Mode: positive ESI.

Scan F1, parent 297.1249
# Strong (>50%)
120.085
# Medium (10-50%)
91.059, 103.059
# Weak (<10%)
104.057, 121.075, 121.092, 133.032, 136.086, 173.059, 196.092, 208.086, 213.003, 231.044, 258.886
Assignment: Likely formula C14H20N2O3S ([M+H]+, ion C14H21N2O3S+). Class: Carboxylic acids and derivatives. Estimated probability 0.94. It comes off at 3.1 min.
Peaks:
  173.059 C11H9O2+
  133.032 C5H9O2S+
  120.085 C5H14NS+

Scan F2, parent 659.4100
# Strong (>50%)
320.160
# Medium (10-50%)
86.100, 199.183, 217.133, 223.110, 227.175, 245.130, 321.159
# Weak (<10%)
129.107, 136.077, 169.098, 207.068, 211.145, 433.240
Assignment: Likely formula C34H54N6O7 ([M+H]+, ion C34H55N6O7+). Class: Polypeptides. Estimated probability 0.94. It comes off at 4.4 min.
Peaks:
  433.240 C17H33N6O7+
  245.130 C14H17N2O2+
  227.175 C12H23N2O2+
  223.110 C14H13N3+•
  217.133 C13H17N2O+
  211.145 C11H19N2O2+

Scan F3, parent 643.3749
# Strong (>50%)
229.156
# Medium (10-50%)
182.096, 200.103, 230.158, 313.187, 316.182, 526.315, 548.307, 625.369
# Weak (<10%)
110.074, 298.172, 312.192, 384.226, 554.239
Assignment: No confident match or formula. It comes off at 4.5 min.

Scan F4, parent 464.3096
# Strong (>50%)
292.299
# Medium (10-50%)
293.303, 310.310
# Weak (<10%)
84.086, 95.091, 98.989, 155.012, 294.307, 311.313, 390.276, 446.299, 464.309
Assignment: Likely formula C23H46NO6P ([M+H]+, ion C23H47NO6P+). Class: Glycerophospholipids. Estimated probability 0.99. It comes off at 6.9 min.
Chance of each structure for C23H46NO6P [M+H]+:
  CCCCCC=CCC=CCCCCCCCCNCCOP(=O)(O)OCC(O)CO (in silico), p=0.14
  not listed, p=0.86
Peaks:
  390.276 C20H41NO4P+ (loss of C3H6O2)
  310.310 C20H40NO+
  292.299 C20H38N+

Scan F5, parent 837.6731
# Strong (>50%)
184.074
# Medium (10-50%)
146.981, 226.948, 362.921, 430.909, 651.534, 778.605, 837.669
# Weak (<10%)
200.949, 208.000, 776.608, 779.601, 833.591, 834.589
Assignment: Composition C47H95N2NaO6P+; not identified further. Another ion of the same compound would help confirm this. Estimated probability 0.91. It comes off at 13.2 min.
Peaks:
  208.000 C3H8NNaO6P+
  146.981 C2H5NaO4P+

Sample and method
Organism or sample type: Mus musculus
Instrument: maXis 4G
Material: stomach
Extract: methanol-water (7:3)
Treatment: PLT bile acid gavage
Study: Bile acids gavage experiment
